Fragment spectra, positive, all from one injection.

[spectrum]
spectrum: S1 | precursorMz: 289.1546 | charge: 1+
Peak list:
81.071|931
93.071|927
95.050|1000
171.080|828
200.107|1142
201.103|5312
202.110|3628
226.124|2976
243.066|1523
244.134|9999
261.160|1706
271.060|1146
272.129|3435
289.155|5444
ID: Best ion formula, uncertain: C16H21N2O3+. RT 11.0 min.
Assigned peaks: 81.071 C6H9+ | 93.071 C7H9+ | 95.050 C6H7O+ | 171.080 C12H11O+ | 200.107 C13H14NO+ (C3H7NO2 lost) | 201.103 C12H13N2O+ (C4H8O2 lost) | 202.110 C12H14N2O+• | 226.124 C15H16NO+ (CH5NO2 lost) | 244.134 C15H18NO2+ (CH3NO lost) | 261.160 C15H21N2O2+ (CO lost) | 272.129 C16H18NO3+ (NH3 lost) | 289.155 C16H21N2O3+ (precursor)

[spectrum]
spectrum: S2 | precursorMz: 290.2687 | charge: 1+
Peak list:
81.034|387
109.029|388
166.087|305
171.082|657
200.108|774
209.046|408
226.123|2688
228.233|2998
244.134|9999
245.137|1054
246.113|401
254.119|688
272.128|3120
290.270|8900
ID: No annotation. RT 11.0 min.

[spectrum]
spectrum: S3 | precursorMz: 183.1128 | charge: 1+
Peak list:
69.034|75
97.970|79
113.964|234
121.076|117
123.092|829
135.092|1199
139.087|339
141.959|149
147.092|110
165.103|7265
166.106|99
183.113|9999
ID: The ion is C9H15N2O2+. RT 11.0 min.
Assigned peaks: 123.092 C7H11N2+ (C2H4O2 lost) | 135.092 C8H11N2+ (CH4O2 lost) | 139.087 C7H11N2O+ (C2H4O lost) | 165.103 C9H13N2O+ (H2O lost) | 183.113 C9H15N2O2+ (precursor)

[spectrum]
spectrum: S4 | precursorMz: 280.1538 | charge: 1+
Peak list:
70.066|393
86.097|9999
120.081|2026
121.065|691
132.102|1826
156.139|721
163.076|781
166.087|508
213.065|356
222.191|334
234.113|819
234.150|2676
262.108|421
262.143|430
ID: The ion is C15H22NO4+. Likely class: Carboxylic acids and derivatives. RT 11.0 min.
Assigned peaks: 86.097 C5H12N+ | 120.081 C8H10N+ | 121.065 C8H9O+ | 132.102 C6H14NO2+ | 156.139 C9H18NO+ | 163.076 C10H11O2+ | 166.087 C9H12NO2+ | 234.113 C13H16NO3+ (C2H6O lost) | 234.150 C14H20NO2+ (CH2O2 lost)

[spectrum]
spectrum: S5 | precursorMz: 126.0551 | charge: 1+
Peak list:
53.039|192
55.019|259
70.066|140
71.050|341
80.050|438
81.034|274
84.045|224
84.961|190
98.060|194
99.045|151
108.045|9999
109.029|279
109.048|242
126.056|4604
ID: The ion is C6H8NO2+. RT 11.1 min.
Assigned peaks: 80.050 C5H6N+ (CH2O2 lost) | 108.045 C6H6NO+ (H2O lost) | 126.056 C6H8NO2+ (precursor)

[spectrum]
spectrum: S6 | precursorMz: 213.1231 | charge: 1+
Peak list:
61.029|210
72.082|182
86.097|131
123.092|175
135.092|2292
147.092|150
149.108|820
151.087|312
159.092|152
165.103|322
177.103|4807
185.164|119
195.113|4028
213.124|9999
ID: C10H17N2O3+; most likely C10H16N2O3 as [M+H]+. No structure assigned. Likely class: Diazines. RT 11.1 min.
Possible structures for C10H16N2O3 [M+H]+ (probability): Cc1cnc(C)c(CC(O)C(O)CO)n1 (in silico): 0.08 | 4-(5,6-dimethylpyrazin-2-yl)butane-1,2,3-triol, Cc1ncc(CC(O)C(O)CO)nc1C: 0.07 | Cc1cnc(CC(O)C(O)CO)c(C)n1 (in silico): 0.04 | something else: 0.81
Assigned peaks: 61.029 C2H5O2+ | 135.092 C8H11N2+ (C2H6O3 lost) | 149.108 C9H13N2+ (CH2O2 + H2O lost) | 151.087 C8H11N2O+ (C2H6O2 lost) | 165.103 C9H13N2O+ (CH4O2 lost) | 177.103 C10H13N2O+ (2 H2O lost) | 195.113 C10H15N2O2+ (H2O lost) | 213.124 C10H17N2O3+ (precursor)

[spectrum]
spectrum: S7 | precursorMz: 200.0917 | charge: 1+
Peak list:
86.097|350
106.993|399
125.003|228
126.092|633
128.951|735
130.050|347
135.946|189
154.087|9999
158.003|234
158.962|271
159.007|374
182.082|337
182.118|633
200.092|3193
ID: The ion is C9H14NO4+. Likely class: Carboxylic acids and derivatives. RT 11.1 min.
Assigned peaks: 126.092 C7H12NO+ (C2H2O3 lost) | 154.087 C8H12NO2+ (CH2O2 lost) | 200.092 C9H14NO4+ (precursor)

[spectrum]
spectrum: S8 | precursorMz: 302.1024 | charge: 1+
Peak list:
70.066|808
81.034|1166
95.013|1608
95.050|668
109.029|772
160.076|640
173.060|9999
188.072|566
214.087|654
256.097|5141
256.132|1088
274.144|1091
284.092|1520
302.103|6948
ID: Best ion formula, uncertain: C16H16NO5+. Another ion of the same compound would help confirm this. RT 11.1 min.
Assigned peaks: 70.066 C4H8N+ | 81.034 C5H5O+ | 95.013 C5H3O2+ | 95.050 C6H7O+ | 109.029 C6H5O2+ | 160.076 C10H10NO+ | 173.060 C11H9O2+ | 188.072 C11H10NO2+ | 214.087 C13H12NO2+ (C3H4O3 lost) | 256.097 C15H14NO3+ (CH2O2 lost) | 284.092 C16H14NO4+ (H2O lost) | 302.103 C16H16NO5+ (precursor)

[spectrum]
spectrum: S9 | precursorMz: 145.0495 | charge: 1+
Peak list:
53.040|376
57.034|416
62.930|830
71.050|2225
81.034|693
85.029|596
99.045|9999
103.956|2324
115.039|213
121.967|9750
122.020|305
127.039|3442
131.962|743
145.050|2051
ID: The ion is C6H9O4+. RT 11.2 min.
Assigned peaks: 57.034 C3H5O+ (C3H4O3 lost) | 71.050 C4H7O+ (C2H2O3 lost) | 81.034 C5H5O+ (CH2O2 + H2O lost) | 85.029 C4H5O2+ (C2H4O2 lost) | 99.045 C5H7O2+ (CH2O2 lost) | 127.039 C6H7O3+ (H2O lost) | 145.050 C6H9O4+ (precursor)

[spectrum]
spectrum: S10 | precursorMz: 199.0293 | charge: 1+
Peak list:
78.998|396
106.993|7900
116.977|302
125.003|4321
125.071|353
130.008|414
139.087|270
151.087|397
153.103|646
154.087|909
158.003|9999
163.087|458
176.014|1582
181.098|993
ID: Not annotated. RT 11.2 min.

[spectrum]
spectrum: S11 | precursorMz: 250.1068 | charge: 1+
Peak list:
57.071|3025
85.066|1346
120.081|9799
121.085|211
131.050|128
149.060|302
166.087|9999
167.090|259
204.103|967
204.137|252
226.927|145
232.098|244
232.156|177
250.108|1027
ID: C13H16NO4+; most likely C13H15NO4 as [M+H]+. No structure assigned. Likely class: Carboxylic acids and derivatives. RT 11.2 min.
Assigned peaks: 57.071 C4H9+ | 85.066 C5H9O+ | 120.081 C8H10N+ | 166.087 C9H12NO2+ (C4H4O2 lost) | 204.103 C12H14NO2+ (CH2O2 lost) | 250.108 C13H16NO4+ (precursor)

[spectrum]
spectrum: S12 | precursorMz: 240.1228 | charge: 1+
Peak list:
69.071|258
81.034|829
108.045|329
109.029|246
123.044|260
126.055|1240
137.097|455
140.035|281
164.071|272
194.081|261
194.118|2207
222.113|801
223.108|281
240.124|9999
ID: The ion is C12H18NO4+. RT 11.2 min.
Assigned peaks: 69.071 C5H9+ | 81.034 C5H5O+ | 108.045 C6H6NO+ | 109.029 C6H5O2+ | 123.044 C7H7O2+ | 126.055 C6H8NO2+ | 137.097 C9H13O+ | 140.035 C6H6NO3+ | 164.071 C9H10NO2+ (C3H8O2 lost) | 194.118 C11H16NO2+ (CH2O2 lost) | 222.113 C12H16NO3+ (H2O lost) | 240.124 C12H18NO4+ (precursor)

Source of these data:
Source given for the study: cereal vinegar sediment (food)
MS platform: Q Exactive HF-X
Preparation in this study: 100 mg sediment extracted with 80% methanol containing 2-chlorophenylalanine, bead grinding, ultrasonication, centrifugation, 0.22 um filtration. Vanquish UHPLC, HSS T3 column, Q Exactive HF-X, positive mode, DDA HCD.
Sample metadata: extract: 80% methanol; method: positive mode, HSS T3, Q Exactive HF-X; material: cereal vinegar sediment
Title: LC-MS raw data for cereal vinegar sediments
